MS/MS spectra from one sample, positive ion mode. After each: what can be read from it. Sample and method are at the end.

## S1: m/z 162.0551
Strong: 162.0551 [C9H8NO2+ precursor]
Medium: 134.0601 [C8H8NO+ (loss of CO)]
Weak: 58.0657, 60.0813, 84.9597, 86.0965, 90.0914, 100.1124, 103.0390, 106.0654 [C7H8N+ (loss of C2O2)], 116.0494 [C8H6N+ (loss of CH2O2)], 130.0864, 144.0446 [C9H6NO+ (loss of H2O)], 144.1021
-> Composition C9H8NO2+; not identified further. It comes off at 27 s.

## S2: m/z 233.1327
Strong: 91.0543 [C7H7+ (loss of C11H10)], 233.1325 [C18H17+ precursor]
Medium: 105.0699 [C8H9+ (loss of C10H8)], 117.0700 [C9H9+ (loss of C9H8)], 191.0854 [C15H11+ (loss of C3H6)], 205.1014 [C16H13+ (loss of C2H4)], 218.1091 [C17H14+•]
Weak: 129.0698 [C10H9+ (loss of C8H8)], 141.0698 [C11H9+ (loss of C7H8)], 155.0853 [C12H11+ (loss of C6H6)], 178.0774, 192.0934, 203.0854 [C16H11+ (loss of C2H6)], 204.0933 [C16H12+•]
-> Composition C18H17+; not identified further. It comes off at 265 s.

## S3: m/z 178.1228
Strong: 119.0492 [C8H7O+ (loss of C3H9N)], 178.1225 [C11H16NO+ precursor]
Medium: 58.0656 [C3H8N+ (loss of C8H8O)], 91.0546 [C7H7+ (loss of C4H9NO)]
Weak: 56.0866, 61.0219, 63.9627, 67.9270, 70.9628
-> Composition C11H16NO+; not identified further. It comes off at 6 s.
Ranked candidates for C11H16NO [M]+: (3-formylphenyl)methyl-trimethylazanium, C[N+](C)(C)Cc1cccc(C=O)c1 (0.34); (2-formylphenyl)methyl-trimethylazanium, C[N+](C)(C)Cc1ccccc1C=O (0.27); trimethyl(phenacyl)azanium, C[N+](C)(C)CC(=O)c1ccccc1 (0.16); (4-formylphenyl)methyl-trimethylazanium, C[N+](C)(C)Cc1ccc(C=O)cc1 (0.04); none of these (0.19)

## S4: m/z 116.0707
Strong: 70.0655 [C4H8N+ (loss of CH2O2)]
Medium: 74.9378, 92.9482, 116.0707 [C5H10NO2+ precursor]
Weak: 57.9353, 58.0656 [C3H8N+ (loss of C2H2O2)], 74.9314, 75.9357, 84.9600, 93.9461, 97.0078, 110.9588, 111.9565
-> Composition C5H10NO2+; not identified further. Possibly formed in the source. It comes off at 18 s.

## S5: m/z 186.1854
Strong: 116.1072 [C6H14NO+ (loss of C5H10)], 186.1853 [C11H24NO+ precursor]
Weak: 74.0600 [C3H8NO+ (loss of C8H16)], 75.0160, 84.9601
-> Ion C11H24NO+, likely [M+H]+ of C11H23NO; structure open. It comes off at 298 s.
Ranked candidates for C11H23NO [M+H]+: N-(3-methylbutyl)hexanamide, CCCCCC(=O)NCCC(C)C (in silico) (0.06); 4-methyl-N-pentylpentanamide, CCCCCNC(=O)CCC(C)C (0.06); N-isopentyl-4-methylpentanamide, CC(C)CCNC(=O)CCC(C)C (0.04); none of these (0.84)

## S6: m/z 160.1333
Strong: 101.0598 [C5H9O2+ (loss of C3H9N)], 160.1333 [C8H18NO2+ precursor]
Medium: 60.0812 [C3H10N+ (loss of C5H8O2)], 86.0965 [C5H12N+ (loss of C3H6O2)]
Weak: 55.0547 [C4H7+ (loss of C4H11NO2)], 59.0496, 72.0811, 72.9374, 83.0493 [C5H7O+ (loss of C3H11NO)], 113.0711, 113.9639, 114.0744, 116.0471, 131.9742
-> Composition C8H18NO2+; not identified further. It comes off at 20 s.

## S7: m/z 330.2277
Strong: 116.1071 [C6H14NO+], 330.2263 [C17H32NO5+ precursor]
Medium: 123.1171 [C9H15+]
Weak: 61.0932, 67.0743, 72.0810 [C4H10N+], 76.0760 [C3H10NO+], 81.0699 [C6H9+], 84.0811 [C5H10N+], 115.0391 [C5H7O3+], 121.1247, 294.7820
-> Ion C17H32NO5+, likely [M+H]+ of C17H31NO5; structure open. Class: Fatty Acyls. It comes off at 155 s.
Ranked candidates for C17H31NO5 [M+H]+: COCCN1C(C)(C)CC(OC(=O)CCCC(=O)O)CC1(C)C (in silico) (0.09); COCCN1C(C)(C)CC(OC(=O)CCC(=O)OC)CC1(C)C (in silico) (0.06); none of these (0.85)

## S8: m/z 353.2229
Strong: 98.0602 [C5H8NO+], 353.2237 [C22H29N2O2+ precursor]
Medium: 124.0759 [C7H10NO+], 126.0914 [C7H12NO+], 131.0852 [C10H11+], 138.0912 [C8H12NO+], 183.1167 [C14H15+ (loss of C8H14N2O2)], 268.1698 [C18H22NO+ (loss of C4H7NO)]
Weak: 86.0602 [C4H8NO+], 131.1336, 256.9746, 270.1848 [C18H24NO+ (loss of C4H5NO)], 338.9844, 339.0287
-> Composition C22H29N2O2+; not identified further. It comes off at 270 s.

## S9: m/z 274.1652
Strong: 99.0805 [C6H11O+ (loss of C7H13NO4)], 274.1651 [C13H24NO5+ precursor]
Medium: 56.0500 [C3H6N+], 58.0657 [C3H8N+], 69.0703 [C5H9+], 146.0814 [C6H12NO3+ (loss of C7H12O2)]
Weak: 57.0341 [C3H5O+], 65.9655, 74.0602 [C3H8NO+], 81.0700 [C6H9+ (loss of C7H15NO5)], 100.0754 [C5H10NO+ (loss of C8H14O4)], 101.0961 [C6H13O+ (loss of C7H11NO4)], 116.8595, 254.7438
-> Ion formula probably C13H24NO5+. It comes off at 171 s.

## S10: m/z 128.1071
Strong: 128.1071 [C7H14NO+ precursor]
Medium: 72.0448 [C3H6NO+ (loss of C4H8)], 82.0654 [C5H8N+ (loss of C2H6O)]
Weak: 55.0548 [C4H7+ (loss of C3H7NO)], 100.0760 [C5H10NO+ (loss of C2H4)], 105.0035
-> Ion C7H14NO+, likely [M+H]+ of C7H13NO; structure open. It comes off at 128 s.

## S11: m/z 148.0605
Strong: 84.0446 [C4H6NO+ (loss of CH2O2 + H2O)]
Medium: 97.0077, 102.0550 [C4H8NO2+ (loss of CH2O2)], 130.0287, 130.0499 [C5H8NO3+ (loss of H2O)]
Weak: 56.0502 [C3H6N+ (loss of C2H4O4)], 88.0394 [C3H6NO2+ (loss of C2H4O2)], 88.0757, 105.0700, 120.0232, 148.0603 [C5H10NO4+ precursor]
-> C5H9NO4, seen as [M+H]+. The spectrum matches glutamic acid, NC(CCC(=O)O)C(=O)O (MSI level 2). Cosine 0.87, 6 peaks. It comes off at 22 s.

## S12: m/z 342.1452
Strong: 105.0336 [C7H5O+], 174.0911 [C11H12NO+ (loss of C7H8N2O3)]
Medium: 70.0655 [C4H8N+], 342.1443 [C18H20N3O4+ precursor]
Weak: 67.0938, 76.0484, 175.0850, 213.8953, 256.9324, 319.7161
-> Ion C18H20N3O4+, likely [M+H]+ of C18H19N3O4; structure open. It comes off at 160 s.
Ranked candidates for C18H19N3O4 [M+H]+: O=C(NCCCC(NC(=O)c1cccnc1)C(=O)O)c1ccccc1 (in silico) (0.14); O=C(NCCCC(NC(=O)c1ccccc1)C(=O)O)c1cccnc1 (in silico) (0.11); none of these (0.75)

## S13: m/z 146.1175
Strong: 60.0812 [C3H10N+ (loss of C4H6O2)], 86.0966 [C5H12N+ (loss of C2H4O2)], 87.0442 [C4H7O2+ (loss of C3H9N)], 146.1176 [C7H16NO2+ precursor]
Weak: 82.0653, 84.0809, 86.0602, 100.0757 [C5H10NO+ (loss of C2H6O)], 104.0707
-> Composition C7H16NO2+; not identified further. It comes off at 17 s.

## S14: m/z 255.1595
Strong: 195.1381 [C12H19O2+ (loss of C2H4O2)]
Medium: 109.1014 [C8H13+ (loss of C6H10O4)], 139.0751 [C8H11O2+ (loss of C6H12O2)], 149.1327 [C11H17+ (loss of C3H6O4)]
Weak: 57.0704 [C4H9+ (loss of C10H14O4)], 95.0857 [C7H11+ (loss of C7H12O4)], 125.0962, 137.0963 [C9H13O+ (loss of C5H10O3)], 151.1481 [C11H19+ (loss of C3H4O4)], 167.1429 [C11H19O+ (loss of C3H4O3)], 191.1432, 193.1585, 232.9276, 255.1592 [C14H23O4+ precursor]
-> Ion C14H23O4+, likely [M+H]+ of C14H22O4; structure open. It comes off at 287 s.

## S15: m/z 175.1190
Strong: 60.0561, 70.0655 [C4H8N+ (loss of C2H7N3O2)], 116.0707 [C5H10NO2+ (loss of CH5N3)], 175.1189 [C6H15N4O2+ precursor]
Medium: 130.0974 [C5H12N3O+ (loss of CH3NO)], 158.0924 [C6H12N3O2+ (loss of NH3)]
Weak: 56.9654, 72.0811 [C4H10N+ (loss of C2H5N3O2)], 112.0756, 112.0869 [C5H10N3+ (loss of CH5NO2)], 114.1031 [C5H12N3+ (loss of CH3NO2)], 115.0866 [C5H11N2O+ (loss of CH4N2O)], 151.9389, 157.1089 [C6H13N4O+ (loss of H2O)]
-> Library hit: Arginine; C6H14N4O2; [M+H]+; NC(N)=NCCCC(N)C(=O)O. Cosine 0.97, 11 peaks. It comes off at 19 s.

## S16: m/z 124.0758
Strong: 69.0338 [C4H5O+ (loss of C3H5N)], 96.0809 [C6H10N+ (loss of CO)], 124.0758 [C7H10NO+ precursor]
Medium: 55.9349, 56.0500 [C3H6N+ (loss of C4H4O)], 79.0545 [C6H7+ (loss of CH3NO)], 81.0699 [C6H9+ (loss of HNCO)], 96.0443 [C5H6NO+ (loss of C2H4)], 97.0077
Weak: 67.0546 [C5H7+ (loss of C2H3NO)], 68.0497 [C4H6N+ (loss of C3H4O)], 69.0124, 81.0577, 94.0651 [C6H8N+ (loss of CH2O)]
-> Composition C7H10NO+; not identified further. It comes off at 158 s.

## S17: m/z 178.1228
Strong: 119.0494 [C8H7O+ (loss of C3H9N)], 178.1228 [C11H16NO+ precursor]
Medium: 58.0656 [C3H8N+ (loss of C8H8O)], 91.0544 [C7H7+ (loss of C4H9NO)]
Weak: 56.9654, 83.0134
-> Composition C11H16NO+; not identified further. It comes off at 31 s.
Ranked candidates for C11H16NO [M]+: (3-formylphenyl)methyl-trimethylazanium, C[N+](C)(C)Cc1cccc(C=O)c1 (0.34); (2-formylphenyl)methyl-trimethylazanium, C[N+](C)(C)Cc1ccccc1C=O (0.27); trimethyl(phenacyl)azanium, C[N+](C)(C)CC(=O)c1ccccc1 (0.16); (4-formylphenyl)methyl-trimethylazanium, C[N+](C)(C)Cc1ccc(C=O)cc1 (0.04); none of these (0.19)

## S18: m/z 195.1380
Strong: 67.0546 [C5H7+ (loss of C7H12O2)], 81.0701 [C6H9+ (loss of C6H10O2)], 93.0700 [C7H9+ (loss of C5H10O2)], 95.0856 [C7H11+ (loss of C5H8O2)], 133.1008 [C10H13+ (loss of C2H6O2)], 135.1171 [C10H15+ (loss of C2H4O2)], 136.0474, 149.1325 [C11H17+ (loss of CH2O2)], 195.1382 [C12H19O2+ precursor]
Medium: 58.0657, 79.0545 [C6H7+ (loss of C6H12O2)], 107.0856 [C8H11+ (loss of C4H8O2)], 159.1169 [C12H15+ (loss of 2 H2O)], 177.1272 [C12H17O+ (loss of H2O)]
-> Composition C12H19O2+; not identified further. It comes off at 265 s.

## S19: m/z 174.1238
Strong: 174.1239 [C7H16N3O2+ precursor]
Medium: 57.0454 [C2H5N2+ (loss of C5H11NO2)], 71.0607 [C3H7N2+ (loss of C4H9NO2)], 87.0442 [C4H7O2+ (loss of C3H9N3)], 104.0707 [C4H10NO2+ (loss of C3H6N2)], 156.0401
Weak: 60.0204, 86.0601 [C4H8NO+ (loss of C3H8N2O)], 88.0873 [C3H10N3+ (loss of C4H6O2)], 97.8569, 143.0817 [C6H11N2O2+ (loss of CH5N)]
-> Ion C7H16N3O2+, likely [M+H]+ of C7H15N3O2; structure open. Class: Carboxylic acids and derivatives. It comes off at 25 s.
Ranked candidates for C7H15N3O2 [M+H]+: CN=C(NC)NCCCC(=O)O (in silico) (0.21); none of these (0.79)

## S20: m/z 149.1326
Strong: 81.0701 [C6H9+ (loss of C5H8)], 93.0700 [C7H9+ (loss of C4H8)], 107.0856 [C8H11+ (loss of C3H6)], 149.1326 [C11H17+ precursor]
Medium: 67.0546 [C5H7+ (loss of C6H10)], 79.0544 [C6H7+ (loss of C5H10)], 121.0284, 121.1012 [C9H13+ (loss of C2H4)]
Weak: 69.0703 [C5H9+ (loss of C6H8)], 83.0856 [C6H11+ (loss of C5H6)], 91.0541 [C7H7+ (loss of C4H10)], 95.0854 [C7H11+ (loss of C4H6)], 105.0337, 121.0394
-> Composition C11H17+; not identified further. It comes off at 265 s.

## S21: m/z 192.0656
Strong: 146.0600 [C9H8NO+ (loss of CH2O2)]
Medium: 133.0650 [C9H9O+ (loss of CHNO2)]
Weak: 58.0657, 59.8943, 153.0229
-> Ion C10H10NO3+, likely [M+H]+ of C10H9NO3; structure open. It comes off at 143 s.
Ranked candidates for C10H9NO3 [M+H]+: 5-hydroxyindole-3-acetic acid, O=C(O)Cc1c[nH]c2ccc(O)cc12 (0.30); none of these (0.70)

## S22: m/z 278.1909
Strong: 233.1324 [C18H17+ (loss of C2H7N)], 278.1902 [C20H24N+ precursor]
Medium: 80.9481, 91.0544 [C7H7+ (loss of C13H17N)], 105.0700 [C8H9+ (loss of C12H15N)], 117.0698 [C9H9+ (loss of C11H15N)], 191.0854 [C15H11+ (loss of C5H13N)]
Weak: 84.0811 [C5H10N+ (loss of C15H14)], 85.0891, 128.0544, 219.0577
-> Composition C20H24N+; not identified further. It comes off at 288 s.

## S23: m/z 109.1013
Strong: 67.0546 [C5H7+ (loss of C3H6)], 87.0042, 109.1013 [C8H13+ precursor]
Medium: 67.9352, 81.0337, 81.0701 [C6H9+ (loss of C2H4)], 86.0064
Weak: 53.0392 [C4H5+ (loss of C4H8)], 55.0547 [C4H7+ (loss of C4H6)], 69.0703 [C5H9+ (loss of C3H4)], 77.0013, 77.9989, 79.0545 [C6H7+ (loss of C2H6)], 96.0097
-> Composition C8H13+; not identified further. It comes off at 268 s.

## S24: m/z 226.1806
Strong: 81.0700 [C6H9+ (loss of C7H15NO2)], 83.0857 [C6H11+ (loss of C7H13NO2)], 90.9768, 95.0855 [C7H11+ (loss of C6H13NO2)], 107.0857 [C8H11+ (loss of C5H13NO2)], 163.1485 [C12H19+ (loss of CH5NO2)], 180.1748 [C12H22N+ (loss of CH2O2)], 226.1806 [C13H24NO2+ precursor]
Medium: 55.0548 [C4H7+ (loss of C9H17NO2)], 69.0703 [C5H9+ (loss of C8H15NO2)], 93.0700 [C7H9+ (loss of C6H15NO2)], 97.1013 [C7H13+ (loss of C6H11NO2)], 121.1012 [C9H13+ (loss of C4H11NO2)], 198.1848 [C12H24NO+ (loss of CO)]
-> Composition C13H24NO2+; not identified further. It comes off at 259 s.

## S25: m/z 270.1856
Strong: 159.1169 [C12H15+ (loss of C6H9NO)], 185.1326 [C14H17+ (loss of C4H7NO)]
Medium: 98.0602 [C5H8NO+ (loss of C13H16)], 112.0756 [C6H10NO+ (loss of C12H14)], 129.0697 [C10H9+ (loss of C8H15NO)], 157.1016 [C12H13+ (loss of C6H11NO)]
Weak: 70.0498, 131.0855 [C10H11+ (loss of C8H13NO)], 182.9870, 262.2073
-> Ion C18H24NO+, likely [M+H]+ of C18H23NO; structure open. It comes off at 297 s.
Ranked candidates for C18H23NO [M+H]+: CC1C2Cc3ccccc3C1(C)CCN2C(=O)C1CC1 (0.50); Cc1cccc2c1C1(C)CCN3C(=O)CCC3C1CC2 (0.03); Cc1ccc2c(c1)C1(C)CCN3C(=O)CCC3C1CC2 (0.03); none of these (0.44)

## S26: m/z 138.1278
Strong: 138.1278 [C9H16N+ precursor]
Medium: 121.1012 [C9H13+ (loss of NH3)]
Weak: 55.9349, 79.0544, 81.0700, 82.0654 [C5H8N+ (loss of C4H8)], 88.9684, 93.0699 [C7H9+ (loss of C2H7N)], 96.0809 [C6H10N+ (loss of C3H6)], 105.0701, 110.0600, 110.0965, 128.9507
-> Composition C9H16N+; not identified further. It comes off at 27 s.

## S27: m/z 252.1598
Strong: 206.1544 [C13H20NO+ (loss of CH2O2)], 234.1489 [C14H20NO2+ (loss of H2O)], 252.1593 [C14H22NO3+ precursor]
Weak: 161.1766, 187.7831
-> Composition C14H22NO3+; not identified further. It comes off at 183 s.
Ranked candidates for C14H21NO3 [M+H]+: CCCCN1CCC2C=CCC(C(=O)O)C2C1=O (0.08); 8-(5-hydroxy-6-methyl-2-pyridinyl)octanoic acid, Cc1nc(CCCCCCCC(=O)O)ccc1O (0.04); O=C(O)C1C2CCC(CC2)C1C(=O)N1CCCC1 (0.03); none of these (0.85)

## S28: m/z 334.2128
Strong: 124.0758 [C7H10NO+], 164.1071 [C10H14NO+ (loss of C8H14N2O2)]
Medium: 98.0601 [C5H8NO+], 209.1290 [C11H17N2O2+ (loss of C7H11NO)], 249.1600 [C14H21N2O2+ (loss of C4H7NO)]
Weak: 86.0601 [C4H8NO+]
-> Ion C18H28N3O3+, likely [M+H]+ of C18H27N3O3; structure open. It comes off at 171 s.
Ranked candidates for C18H27N3O3 [M+H]+: O=C1CCCN1C=CCC(CCN1CCCC1=O)N1CCCC1=O (in silico) (0.07); O=C1CCCN1C1CC(N2CCCC2=O)CC(N2CCCC2=O)C1 (in silico) (0.03); none of these (0.90)

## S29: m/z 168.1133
Strong: 109.0761 [C6H9N2+ (loss of C2H5NO)], 168.1134 [C8H14N3O+ precursor]
Medium: 126.1027 [C6H12N3+ (loss of C2H2O)], 150.1027 [C8H12N3+ (loss of H2O)]
Weak: 126.0300, 141.0408, 144.9977, 152.0095
-> Ion C8H14N3O+, likely [M+H]+ of C8H13N3O; structure open. It comes off at 21 s.
Ranked candidates for C8H13N3O [M+H]+: N-[2-(1-methylimidazol-4-yl)ethyl]acetamide, CC(=O)NCCc1cn(C)cn1 (0.17); CC(=O)N(C)CCc1c[nH]cn1 (in silico) (0.12); N-[2-(2-methyl-1H-imidazol-5-yl)ethyl]acetamide, CC(=O)NCCc1cnc(C)[nH]1 (0.09); none of these (0.62)

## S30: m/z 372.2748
Strong: 142.1591 [C9H20N+], 202.1803 [C11H24NO2+ (loss of C9H14O3)], 372.2746 [C20H38NO5+ precursor]
Medium: 100.1120 [C6H14N+], 113.0596 [C6H9O2+]
Weak: 58.0656 [C3H8N+], 111.8869, 158.8878, 237.9299
-> Ion formula probably C20H38NO5+. It comes off at 262 s.

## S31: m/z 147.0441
Strong: 91.0544 [C7H7+ (loss of C2O2)], 119.0492 [C8H7O+ (loss of CO)], 124.0150, 147.0441 [C9H7O2+ precursor]
Medium: 123.9644, 142.0256
Weak: 65.0387, 97.0076, 119.0855, 122.0192
-> Composition C9H7O2+; not identified further. It comes off at 183 s.

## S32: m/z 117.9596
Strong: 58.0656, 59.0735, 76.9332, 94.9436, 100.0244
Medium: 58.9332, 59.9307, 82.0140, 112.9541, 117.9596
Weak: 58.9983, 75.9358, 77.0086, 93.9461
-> Unassigned. It comes off at 14 s.

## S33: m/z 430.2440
Strong: 216.1233 [C10H18NO4+]
Medium: 115.0391 [C5H7O3+], 123.1169 [C9H15+], 159.0653 [C7H11O4+], 430.2431 [C21H36NO8+ precursor]
Weak: 81.0701 [C6H9+], 84.0809 [C5H10N+], 99.0440 [C5H7O2+], 102.0914 [C5H12NO+], 176.0920, 242.1390
-> Composition C21H36NO8+; not identified further. It comes off at 188 s.

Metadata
Acquired on: Q Exactive
Study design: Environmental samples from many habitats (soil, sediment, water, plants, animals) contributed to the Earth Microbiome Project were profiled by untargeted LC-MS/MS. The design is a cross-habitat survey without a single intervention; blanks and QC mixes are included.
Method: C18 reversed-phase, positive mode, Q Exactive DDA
Run type: blank
Project: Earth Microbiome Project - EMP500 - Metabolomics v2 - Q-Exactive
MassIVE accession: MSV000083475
